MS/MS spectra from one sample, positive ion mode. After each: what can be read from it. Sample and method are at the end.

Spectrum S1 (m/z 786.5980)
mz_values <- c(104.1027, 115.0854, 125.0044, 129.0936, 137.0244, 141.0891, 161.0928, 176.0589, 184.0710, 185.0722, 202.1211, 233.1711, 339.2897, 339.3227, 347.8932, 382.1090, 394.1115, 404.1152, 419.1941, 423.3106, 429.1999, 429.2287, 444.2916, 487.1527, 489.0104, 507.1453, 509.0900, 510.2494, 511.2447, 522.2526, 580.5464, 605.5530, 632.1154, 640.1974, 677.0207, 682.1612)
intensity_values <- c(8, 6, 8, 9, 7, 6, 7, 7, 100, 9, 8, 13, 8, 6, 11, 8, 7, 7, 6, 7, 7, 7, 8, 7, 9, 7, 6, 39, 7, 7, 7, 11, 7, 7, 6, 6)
ion <- c(NA, NA, NA, NA, NA, "C8H13O2+", NA, NA, NA, NA, "C13H16NO+", NA, "C21H39O3+", "C22H43O2+", NA, NA, NA, NA, NA, "C25H43O5+", NA, NA, NA, NA, NA, NA, NA, NA, NA, NA, NA, "C39H73O4+", NA, NA, NA, NA)
Assignment: Lipid: PC 36:2 (C44H84NO8P, [M+H]+). Observed at 390 s.

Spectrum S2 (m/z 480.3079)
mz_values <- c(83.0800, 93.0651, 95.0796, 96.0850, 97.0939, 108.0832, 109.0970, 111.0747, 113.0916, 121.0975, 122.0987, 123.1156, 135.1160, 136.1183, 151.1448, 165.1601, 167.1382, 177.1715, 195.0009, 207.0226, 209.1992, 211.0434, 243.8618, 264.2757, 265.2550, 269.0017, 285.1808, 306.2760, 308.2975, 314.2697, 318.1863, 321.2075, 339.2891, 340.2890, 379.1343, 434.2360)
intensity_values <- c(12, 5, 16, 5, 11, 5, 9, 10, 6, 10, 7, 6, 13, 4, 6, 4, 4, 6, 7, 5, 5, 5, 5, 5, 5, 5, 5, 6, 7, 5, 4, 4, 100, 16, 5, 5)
ion <- c(NA, NA, NA, NA, NA, NA, NA, NA, NA, NA, NA, "C9H15+", "C10H15+", NA, NA, NA, NA, NA, NA, NA, NA, NA, NA, NA, NA, NA, "C12H30O5P+", "C20H36NO+", NA, "C18H36NO3+", NA, NA, "C21H39O3+", NA, NA, NA)
Assignment: Fragments are those of a lysophosphatidylethanolamine. Mass fits LPE 18:1, C23H46NO7P, as [M+H]+. Observed at 405 s.

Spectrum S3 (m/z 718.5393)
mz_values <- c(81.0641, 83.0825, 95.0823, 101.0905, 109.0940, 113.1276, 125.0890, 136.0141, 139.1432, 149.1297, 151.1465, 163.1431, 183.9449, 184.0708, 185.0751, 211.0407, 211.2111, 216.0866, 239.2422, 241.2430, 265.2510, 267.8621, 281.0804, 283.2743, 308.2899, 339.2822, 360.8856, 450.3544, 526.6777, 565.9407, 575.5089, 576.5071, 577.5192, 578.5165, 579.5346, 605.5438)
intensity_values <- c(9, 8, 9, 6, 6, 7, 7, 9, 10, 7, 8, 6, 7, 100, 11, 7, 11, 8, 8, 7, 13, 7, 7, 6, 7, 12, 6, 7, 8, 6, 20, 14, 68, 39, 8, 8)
ion <- c(NA, NA, NA, NA, NA, NA, NA, "C3H7NO3P+", NA, NA, "C11H19+", NA, NA, NA, NA, NA, NA, "C9H14NO5+", NA, NA, "C18H33O+", NA, NA, NA, NA, NA, NA, "C27H48NO4+", NA, NA, NA, "C33H71NO4P+", "C37H69O4+", NA, "C37H71O4+", NA)
Assignment: Composition C39H77NO8P+; not identified further. Observed at 488 s.

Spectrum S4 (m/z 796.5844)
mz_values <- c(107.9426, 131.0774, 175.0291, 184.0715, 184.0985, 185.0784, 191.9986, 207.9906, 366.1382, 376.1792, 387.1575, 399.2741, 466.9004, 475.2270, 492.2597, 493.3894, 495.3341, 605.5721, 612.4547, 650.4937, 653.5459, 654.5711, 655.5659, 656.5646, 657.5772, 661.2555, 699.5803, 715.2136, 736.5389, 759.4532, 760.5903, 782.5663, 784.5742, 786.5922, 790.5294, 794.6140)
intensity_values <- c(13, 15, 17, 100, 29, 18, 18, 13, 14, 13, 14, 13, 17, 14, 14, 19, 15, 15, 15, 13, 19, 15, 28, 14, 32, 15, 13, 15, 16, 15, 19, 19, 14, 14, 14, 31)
ion <- c(NA, NA, NA, NA, NA, NA, NA, NA, NA, NA, NA, NA, NA, NA, NA, "C30H53O5+", NA, NA, "C31H67NO8P+", NA, NA, NA, "C43H75O4+", NA, "C43H77O4+", NA, NA, NA, NA, NA, NA, "C44H81NO8P+ loss of CH2", NA, NA, NA, NA)
Assignment: Tentative composition C45H83NO8P+. Class: Glycerophospholipids. Observed at 541 s.

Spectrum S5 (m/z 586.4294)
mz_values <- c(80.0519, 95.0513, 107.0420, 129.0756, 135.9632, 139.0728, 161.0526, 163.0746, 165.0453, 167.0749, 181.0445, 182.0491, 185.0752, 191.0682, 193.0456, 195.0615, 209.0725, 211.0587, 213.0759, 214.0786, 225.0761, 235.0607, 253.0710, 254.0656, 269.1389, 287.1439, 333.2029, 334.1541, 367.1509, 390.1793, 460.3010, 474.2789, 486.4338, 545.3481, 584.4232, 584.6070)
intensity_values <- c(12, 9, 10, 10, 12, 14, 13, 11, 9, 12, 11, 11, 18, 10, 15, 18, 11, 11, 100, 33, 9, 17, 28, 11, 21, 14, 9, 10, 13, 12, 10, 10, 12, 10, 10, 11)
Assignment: Unknown. Observed at 607 s.

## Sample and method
Source given for the study: Homo sapiens
Instrument: maXis
Preparation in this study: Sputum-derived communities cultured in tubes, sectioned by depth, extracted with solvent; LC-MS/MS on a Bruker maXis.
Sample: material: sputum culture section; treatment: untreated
Project: 3D WinCF Tubes
Keywords: cystic fibrosis
